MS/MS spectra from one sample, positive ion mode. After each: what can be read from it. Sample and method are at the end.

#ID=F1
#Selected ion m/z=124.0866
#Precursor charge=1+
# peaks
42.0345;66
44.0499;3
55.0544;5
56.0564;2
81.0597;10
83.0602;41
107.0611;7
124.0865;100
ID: The ion is C6H10N3+.
Annotated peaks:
- 42.0345 = C2H4N+
- 55.0544 = C4H7+
- 83.0602 = C4H7N2+
- 107.0611 = C6H7N2+
- 124.0865 = C6H10N3+ (precursor)

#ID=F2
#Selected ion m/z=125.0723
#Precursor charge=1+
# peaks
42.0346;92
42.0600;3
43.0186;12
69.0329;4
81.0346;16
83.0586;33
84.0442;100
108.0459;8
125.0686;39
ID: The ion is C6H9N2O+.
Annotated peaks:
- 42.0346 = C2H4N+
- 43.0186 = C2H3O+
- 84.0442 = C4H6NO+

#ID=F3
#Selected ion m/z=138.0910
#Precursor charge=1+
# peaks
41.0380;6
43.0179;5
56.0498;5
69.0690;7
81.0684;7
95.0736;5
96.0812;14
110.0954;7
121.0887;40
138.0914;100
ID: The ion is C8H12NO+.
Possible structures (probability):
- 0.09 2,4,6-Trimethylpyridine 1-oxide, Cc1cc(C)[n+]([O-])c(C)c1 as [M+H]+
- 0.07 1-hydroxy-3,4,5-trimethylpyridin-1-ium, Cc1c[n+](O)cc(C)c1C as [M]+
- 0.06 1-hydroxy-2,3,6-trimethylpyridin-1-ium, Cc1ccc(C)[n+](O)c1C as [M]+
- 0.78 other
Annotated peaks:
- 41.0380 = C3H5+
- 43.0179 = C2H3O+
- 56.0498 = C3H6N+
- 69.0690 = C5H9+
- 96.0812 = C6H10N+
- 110.0954 = C7H12N+
- 121.0887 = C8H11N+•
- 138.0914 = C8H12NO+ (precursor)

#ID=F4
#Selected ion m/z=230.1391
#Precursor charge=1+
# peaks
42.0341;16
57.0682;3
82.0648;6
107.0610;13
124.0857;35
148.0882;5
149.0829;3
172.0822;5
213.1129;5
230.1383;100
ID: The ion is C12H16N5+.
Annotated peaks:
- 42.0341 = C2H4N+
- 82.0648 = C5H8N+
- 107.0610 = C6H7N2+
- 124.0857 = C6H10N3+
- 149.0829 = C7H9N4+
- 213.1129 = C12H13N4+
- 230.1383 = C12H16N5+ (precursor)

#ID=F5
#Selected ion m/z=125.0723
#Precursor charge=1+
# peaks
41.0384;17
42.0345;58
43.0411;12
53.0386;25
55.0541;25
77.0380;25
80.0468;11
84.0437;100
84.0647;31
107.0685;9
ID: The ion is C6H9N2O+.
Annotated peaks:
- 41.0384 = C3H5+
- 42.0345 = C2H4N+
- 53.0386 = C4H5+
- 55.0541 = C4H7+
- 84.0437 = C4H6NO+

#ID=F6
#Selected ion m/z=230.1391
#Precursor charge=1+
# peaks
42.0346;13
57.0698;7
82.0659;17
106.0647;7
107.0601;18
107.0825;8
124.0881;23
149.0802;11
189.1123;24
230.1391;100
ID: The ion is C12H16N5+. Likely class: Diazines.
Annotated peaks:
- 42.0346 = C2H4N+
- 57.0698 = C4H9+
- 82.0659 = C5H8N+
- 106.0647 = C7H8N+
- 107.0601 = C6H7N2+
- 189.1123 = C10H13N4+
- 230.1391 = C12H16N5+ (precursor)

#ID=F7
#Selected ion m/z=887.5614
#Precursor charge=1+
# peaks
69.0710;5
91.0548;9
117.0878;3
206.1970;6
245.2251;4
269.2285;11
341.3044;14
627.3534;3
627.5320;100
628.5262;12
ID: C47H84O13P+; most likely C47H83O13P as [M+H]+. No structure assigned.
Annotated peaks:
- 91.0548 = C7H7+
- 341.3044 = C21H41O3+
- 627.5320 = C41H71O4+

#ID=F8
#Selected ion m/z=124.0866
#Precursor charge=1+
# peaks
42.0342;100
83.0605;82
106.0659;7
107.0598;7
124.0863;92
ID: The ion is C6H10N3+.
Annotated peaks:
- 42.0342 = C2H4N+
- 83.0605 = C4H7N2+
- 107.0598 = C6H7N2+
- 124.0863 = C6H10N3+ (precursor)

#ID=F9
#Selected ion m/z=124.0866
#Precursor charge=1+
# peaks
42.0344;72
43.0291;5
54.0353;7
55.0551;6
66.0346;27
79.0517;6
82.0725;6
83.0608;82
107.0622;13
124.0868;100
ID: The ion is C6H10N3+.
Annotated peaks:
- 42.0344 = C2H4N+
- 55.0551 = C4H7+
- 66.0346 = C4H4N+
- 83.0608 = C4H7N2+
- 124.0868 = C6H10N3+ (precursor)

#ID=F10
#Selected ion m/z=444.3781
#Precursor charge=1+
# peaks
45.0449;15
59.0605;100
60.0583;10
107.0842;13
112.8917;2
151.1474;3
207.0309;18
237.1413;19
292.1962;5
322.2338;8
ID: No annotation.

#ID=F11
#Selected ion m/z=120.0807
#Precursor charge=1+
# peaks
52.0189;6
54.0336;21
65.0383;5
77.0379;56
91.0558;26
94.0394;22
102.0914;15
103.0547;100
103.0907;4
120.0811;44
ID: The ion is C8H10N+.
Annotated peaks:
- 52.0189 = C3H2N+
- 54.0336 = C3H4N+
- 65.0383 = C5H5+
- 77.0379 = C6H5+
- 103.0547 = C8H7+
- 120.0811 = C8H10N+ (precursor)

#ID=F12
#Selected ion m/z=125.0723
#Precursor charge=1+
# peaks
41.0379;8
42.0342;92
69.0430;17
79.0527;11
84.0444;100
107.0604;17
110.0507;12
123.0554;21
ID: The ion is C6H9N2O+.
Annotated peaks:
- 41.0379 = C3H5+
- 42.0342 = C2H4N+
- 84.0444 = C4H6NO+
- 107.0604 = C6H7N2+

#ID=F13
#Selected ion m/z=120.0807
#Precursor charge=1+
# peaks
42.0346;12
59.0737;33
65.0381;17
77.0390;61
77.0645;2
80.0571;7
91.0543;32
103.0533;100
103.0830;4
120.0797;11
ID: The ion is C8H10N+.
Annotated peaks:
- 42.0346 = C2H4N+
- 65.0381 = C5H5+
- 77.0390 = C6H5+
- 91.0543 = C7H7+
- 103.0533 = C8H7+
- 120.0797 = C8H10N+ (precursor)

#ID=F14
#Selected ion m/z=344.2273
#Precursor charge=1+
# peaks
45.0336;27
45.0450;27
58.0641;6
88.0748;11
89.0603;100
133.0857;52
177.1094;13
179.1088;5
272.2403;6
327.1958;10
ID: [M+NH4]+ of C14H30O8: heptaethylene glycol, OCCOCCOCCOCCOCCOCCOCCO. Likely class: Organooxygen compounds.
Possible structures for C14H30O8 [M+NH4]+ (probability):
- 0.96 heptaethylene glycol, OCCOCCOCCOCCOCCOCCOCCO
- 0.04 other
Annotated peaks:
- 45.0336 = C2H5O+
- 89.0603 = C4H9O2+
- 133.0857 = C6H13O3+

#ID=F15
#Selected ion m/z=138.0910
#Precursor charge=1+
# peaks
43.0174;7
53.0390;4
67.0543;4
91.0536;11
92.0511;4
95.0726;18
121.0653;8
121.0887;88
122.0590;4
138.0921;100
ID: The ion is C8H12NO+.
Possible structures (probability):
- 0.17 2,4,6-Trimethylpyridine 1-oxide, Cc1cc(C)[n+]([O-])c(C)c1 as [M+H]+
- 0.09 1-hydroxy-3,4,5-trimethylpyridin-1-ium, Cc1c[n+](O)cc(C)c1C as [M]+
- 0.09 1-hydroxy-2,3,4-trimethylpyridin-1-ium, Cc1cc[n+](O)c(C)c1C as [M]+
- 0.08 1-hydroxy-2,3,6-trimethylpyridin-1-ium, Cc1ccc(C)[n+](O)c1C as [M]+
- 0.04 2,4,5-trimethyl-1-oxidopyridin-1-ium, Cc1cc(C)[n+]([O-])cc1C as [M+H]+
- 0.53 other
Annotated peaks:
- 43.0174 = C2H3O+
- 53.0390 = C4H5+
- 67.0543 = C5H7+
- 91.0536 = C7H7+
- 121.0653 = C8H9O+
- 121.0887 = C8H11N+•
- 122.0590 = C7H8NO+
- 138.0921 = C8H12NO+ (precursor)

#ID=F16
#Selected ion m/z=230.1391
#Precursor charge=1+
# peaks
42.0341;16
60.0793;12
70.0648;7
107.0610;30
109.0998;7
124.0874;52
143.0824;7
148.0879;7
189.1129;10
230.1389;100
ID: The ion is C12H16N5+. Likely class: Diazines.
Annotated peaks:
- 42.0341 = C2H4N+
- 70.0648 = C4H8N+
- 107.0610 = C6H7N2+
- 124.0874 = C6H10N3+
- 189.1129 = C10H13N4+
- 230.1389 = C12H16N5+ (precursor)

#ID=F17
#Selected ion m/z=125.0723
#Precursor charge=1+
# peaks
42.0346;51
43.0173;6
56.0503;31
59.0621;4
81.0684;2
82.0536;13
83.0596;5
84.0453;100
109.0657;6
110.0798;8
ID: The ion is C6H9N2O+.
Annotated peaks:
- 42.0346 = C2H4N+
- 43.0173 = C2H3O+
- 56.0503 = C3H6N+
- 84.0453 = C4H6NO+

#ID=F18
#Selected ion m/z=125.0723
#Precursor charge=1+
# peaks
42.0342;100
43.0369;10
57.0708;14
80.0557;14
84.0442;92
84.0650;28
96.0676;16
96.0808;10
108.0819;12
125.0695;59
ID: The ion is C6H9N2O+.
Annotated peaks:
- 42.0342 = C2H4N+
- 57.0708 = C4H9+
- 84.0442 = C4H6NO+
- 125.0695 = C6H9N2O+ (precursor)

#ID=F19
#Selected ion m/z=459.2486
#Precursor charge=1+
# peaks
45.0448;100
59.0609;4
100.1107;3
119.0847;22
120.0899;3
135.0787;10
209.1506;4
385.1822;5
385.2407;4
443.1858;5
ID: Unknown.

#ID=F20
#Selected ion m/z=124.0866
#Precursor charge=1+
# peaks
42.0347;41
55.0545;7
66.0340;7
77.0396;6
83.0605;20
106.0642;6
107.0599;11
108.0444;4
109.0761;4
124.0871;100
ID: The ion is C6H10N3+.
Annotated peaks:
- 42.0347 = C2H4N+
- 55.0545 = C4H7+
- 66.0340 = C4H4N+
- 83.0605 = C4H7N2+
- 107.0599 = C6H7N2+
- 124.0871 = C6H10N3+ (precursor)

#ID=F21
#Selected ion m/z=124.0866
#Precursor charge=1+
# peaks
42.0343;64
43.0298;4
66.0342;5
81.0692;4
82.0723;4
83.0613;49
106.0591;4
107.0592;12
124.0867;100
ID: The ion is C6H10N3+.
Annotated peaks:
- 42.0343 = C2H4N+
- 66.0342 = C4H4N+
- 83.0613 = C4H7N2+
- 107.0592 = C6H7N2+
- 124.0867 = C6H10N3+ (precursor)

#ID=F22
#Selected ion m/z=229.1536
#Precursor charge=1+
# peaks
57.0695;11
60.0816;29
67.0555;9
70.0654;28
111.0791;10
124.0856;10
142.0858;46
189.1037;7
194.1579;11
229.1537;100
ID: The ion is C11H21N2O3+. Likely class: Carboxylic acids and derivatives.
Possible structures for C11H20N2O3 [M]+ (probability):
- 0.30 Tmap, CC(C(=O)N1CCCC1C(=O)[O-])[N+](C)(C)C
- 0.70 other
Annotated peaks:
- 57.0695 = C4H9+
- 60.0816 = C3H10N+
- 70.0654 = C4H8N+
- 142.0858 = C7H12NO2+
- 229.1537 = C11H21N2O3+ (precursor)

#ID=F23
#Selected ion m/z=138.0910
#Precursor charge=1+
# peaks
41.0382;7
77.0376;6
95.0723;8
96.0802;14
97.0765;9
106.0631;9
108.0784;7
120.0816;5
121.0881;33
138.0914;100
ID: The ion is C8H12NO+.
Possible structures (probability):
- 0.17 2,4,6-Trimethylpyridine 1-oxide, Cc1cc(C)[n+]([O-])c(C)c1 as [M+H]+
- 0.09 1-hydroxy-3,4,5-trimethylpyridin-1-ium, Cc1c[n+](O)cc(C)c1C as [M]+
- 0.09 1-hydroxy-2,3,4-trimethylpyridin-1-ium, Cc1cc[n+](O)c(C)c1C as [M]+
- 0.08 1-hydroxy-2,3,6-trimethylpyridin-1-ium, Cc1ccc(C)[n+](O)c1C as [M]+
- 0.04 2,4,5-trimethyl-1-oxidopyridin-1-ium, Cc1cc(C)[n+]([O-])cc1C as [M+H]+
- 0.53 other
Annotated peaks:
- 41.0382 = C3H5+
- 77.0376 = C6H5+
- 96.0802 = C6H10N+
- 120.0816 = C8H10N+
- 121.0881 = C8H11N+•
- 138.0914 = C8H12NO+ (precursor)

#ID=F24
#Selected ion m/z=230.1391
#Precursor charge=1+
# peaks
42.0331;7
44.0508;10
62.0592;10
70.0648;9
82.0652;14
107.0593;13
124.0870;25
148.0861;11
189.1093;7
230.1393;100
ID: The ion is C12H16N5+.
Annotated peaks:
- 42.0331 = C2H4N+
- 70.0648 = C4H8N+
- 82.0652 = C5H8N+
- 107.0593 = C6H7N2+
- 124.0870 = C6H10N3+
- 148.0861 = C8H10N3+
- 230.1393 = C12H16N5+ (precursor)

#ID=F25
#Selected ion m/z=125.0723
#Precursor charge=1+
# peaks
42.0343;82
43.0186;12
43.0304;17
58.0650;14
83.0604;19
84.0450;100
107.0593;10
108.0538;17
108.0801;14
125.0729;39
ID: The ion is C6H9N2O+.
Annotated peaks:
- 42.0343 = C2H4N+
- 43.0186 = C2H3O+
- 58.0650 = C3H8N+
- 83.0604 = C4H7N2+
- 84.0450 = C4H6NO+
- 107.0593 = C6H7N2+

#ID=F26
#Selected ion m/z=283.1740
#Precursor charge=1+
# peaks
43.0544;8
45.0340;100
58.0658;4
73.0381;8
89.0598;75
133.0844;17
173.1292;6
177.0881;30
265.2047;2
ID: [M+H]+ of C12H26O7: Hexaethylene glycol, OCCOCCOCCOCCOCCOCCO. Likely class: Organooxygen compounds.
Possible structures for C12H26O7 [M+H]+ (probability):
- 0.95 Hexaethylene glycol, OCCOCCOCCOCCOCCOCCO
- 0.05 other
Annotated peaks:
- 43.0544 = C3H7+
- 45.0340 = C2H5O+
- 89.0598 = C4H9O2+

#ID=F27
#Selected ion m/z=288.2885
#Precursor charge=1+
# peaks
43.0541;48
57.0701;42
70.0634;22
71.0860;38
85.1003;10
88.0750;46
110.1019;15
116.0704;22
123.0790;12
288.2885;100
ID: The ion is C17H38NO2+. Likely class: Fatty Acyls.
Annotated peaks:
- 43.0541 = C3H7+
- 57.0701 = C4H9+
- 71.0860 = C5H11+
- 85.1003 = C6H13+
- 288.2885 = C17H38NO2+ (precursor)

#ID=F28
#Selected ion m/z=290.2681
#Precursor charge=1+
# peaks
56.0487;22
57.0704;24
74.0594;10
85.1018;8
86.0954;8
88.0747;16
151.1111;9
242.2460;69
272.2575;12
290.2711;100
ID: No annotation.

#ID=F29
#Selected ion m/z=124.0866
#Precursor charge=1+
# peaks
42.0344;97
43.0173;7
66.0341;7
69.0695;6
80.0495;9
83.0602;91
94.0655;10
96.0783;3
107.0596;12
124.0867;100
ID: The ion is C6H10N3+.
Annotated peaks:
- 42.0344 = C2H4N+
- 66.0341 = C4H4N+
- 69.0695 = C5H9+
- 80.0495 = C5H6N+
- 83.0602 = C4H7N2+
- 107.0596 = C6H7N2+
- 124.0867 = C6H10N3+ (precursor)

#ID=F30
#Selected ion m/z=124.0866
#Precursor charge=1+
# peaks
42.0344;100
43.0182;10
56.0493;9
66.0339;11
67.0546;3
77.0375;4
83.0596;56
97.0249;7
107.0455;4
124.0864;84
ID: The ion is C6H10N3+.
Annotated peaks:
- 42.0344 = C2H4N+
- 56.0493 = C3H6N+
- 66.0339 = C4H4N+
- 83.0596 = C4H7N2+
- 124.0864 = C6H10N3+ (precursor)

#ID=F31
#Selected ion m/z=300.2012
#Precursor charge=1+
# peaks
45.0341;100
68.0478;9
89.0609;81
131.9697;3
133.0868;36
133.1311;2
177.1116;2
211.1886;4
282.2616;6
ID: [M+NH4]+ of C12H26O7: Hexaethylene glycol, OCCOCCOCCOCCOCCOCCO.
Possible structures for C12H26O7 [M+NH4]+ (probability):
- 0.91 Hexaethylene glycol, OCCOCCOCCOCCOCCOCCO
- 0.09 other
Annotated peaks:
- 45.0341 = C2H5O+
- 133.0868 = C6H13O3+

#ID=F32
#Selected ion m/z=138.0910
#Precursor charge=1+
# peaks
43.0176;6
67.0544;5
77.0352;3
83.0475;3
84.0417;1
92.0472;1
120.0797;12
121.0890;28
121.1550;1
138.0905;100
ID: The ion is C8H12NO+.
Possible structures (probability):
- 0.17 2,4,6-Trimethylpyridine 1-oxide, Cc1cc(C)[n+]([O-])c(C)c1 as [M+H]+
- 0.09 1-hydroxy-3,4,5-trimethylpyridin-1-ium, Cc1c[n+](O)cc(C)c1C as [M]+
- 0.09 1-hydroxy-2,3,4-trimethylpyridin-1-ium, Cc1cc[n+](O)c(C)c1C as [M]+
- 0.08 1-hydroxy-2,3,6-trimethylpyridin-1-ium, Cc1ccc(C)[n+](O)c1C as [M]+
- 0.04 2,4,5-trimethyl-1-oxidopyridin-1-ium, Cc1cc(C)[n+]([O-])cc1C as [M+H]+
- 0.53 other
Annotated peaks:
- 43.0176 = C2H3O+
- 67.0544 = C5H7+
- 120.0797 = C8H10N+
- 121.0890 = C8H11N+•
- 138.0905 = C8H12NO+ (precursor)

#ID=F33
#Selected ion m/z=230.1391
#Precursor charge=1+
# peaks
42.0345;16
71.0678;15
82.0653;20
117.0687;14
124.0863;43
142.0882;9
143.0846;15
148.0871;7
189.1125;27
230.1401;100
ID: The ion is C12H16N5+. Likely class: Diazines.
Annotated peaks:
- 42.0345 = C2H4N+
- 82.0653 = C5H8N+
- 117.0687 = C9H9+
- 124.0863 = C6H10N3+
- 148.0871 = C8H10N3+
- 189.1125 = C10H13N4+
- 230.1401 = C12H16N5+ (precursor)

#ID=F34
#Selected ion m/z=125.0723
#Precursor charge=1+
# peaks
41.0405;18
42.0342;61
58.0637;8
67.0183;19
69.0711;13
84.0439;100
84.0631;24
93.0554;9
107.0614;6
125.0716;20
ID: The ion is C6H9N2O+.
Annotated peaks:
- 42.0342 = C2H4N+
- 67.0183 = C4H3O+
- 84.0439 = C4H6NO+
- 125.0716 = C6H9N2O+ (precursor)

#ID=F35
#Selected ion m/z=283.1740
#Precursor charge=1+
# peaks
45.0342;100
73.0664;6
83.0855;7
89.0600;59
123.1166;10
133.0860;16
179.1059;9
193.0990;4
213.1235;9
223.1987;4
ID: [M+H]+ of C12H26O7: Hexaethylene glycol, OCCOCCOCCOCCOCCOCCO. Likely class: Organooxygen compounds.
Possible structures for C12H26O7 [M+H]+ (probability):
- 0.93 Hexaethylene glycol, OCCOCCOCCOCCOCCOCCO
- 0.07 other
Annotated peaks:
- 45.0342 = C2H5O+
- 83.0855 = C6H11+
- 89.0600 = C4H9O2+
- 123.1166 = C9H15+
- 133.0860 = C6H13O3+
- 179.1059 = C11H15O2+

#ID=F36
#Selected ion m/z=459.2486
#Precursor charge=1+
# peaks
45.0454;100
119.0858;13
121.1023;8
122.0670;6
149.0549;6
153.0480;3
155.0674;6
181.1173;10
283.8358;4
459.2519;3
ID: No annotation.

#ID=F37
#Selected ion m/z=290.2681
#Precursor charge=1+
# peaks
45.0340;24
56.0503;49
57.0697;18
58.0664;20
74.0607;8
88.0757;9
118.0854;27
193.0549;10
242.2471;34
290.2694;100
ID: The ion is C16H36NO3+. Likely class: Organonitrogen compounds.
Possible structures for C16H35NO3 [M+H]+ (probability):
- 0.52 N,N-bis(2-hydroxyethyl)dodecan-1-amine oxide, CCCCCCCCCCCC[N+]([O-])(CCO)CCO
- 0.48 other
Annotated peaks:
- 45.0340 = C2H5O+
- 56.0503 = C3H6N+
- 57.0697 = C4H9+
- 74.0607 = C3H8NO+
- 88.0757 = C4H10NO+
- 118.0854 = C5H12NO2+
- 242.2471 = C15H32NO+
- 290.2694 = C16H36NO3+ (precursor)

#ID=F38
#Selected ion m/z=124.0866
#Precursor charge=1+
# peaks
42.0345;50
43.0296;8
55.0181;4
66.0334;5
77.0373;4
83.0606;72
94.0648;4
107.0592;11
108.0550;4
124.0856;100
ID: The ion is C6H10N3+.
Annotated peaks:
- 42.0345 = C2H4N+
- 66.0334 = C4H4N+
- 83.0606 = C4H7N2+
- 107.0592 = C6H7N2+
- 108.0550 = C5H6N3+
- 124.0856 = C6H10N3+ (precursor)

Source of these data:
Organism: Homo sapiens
Mass spectrometer: 6545 Q-TOF LC/MS
Data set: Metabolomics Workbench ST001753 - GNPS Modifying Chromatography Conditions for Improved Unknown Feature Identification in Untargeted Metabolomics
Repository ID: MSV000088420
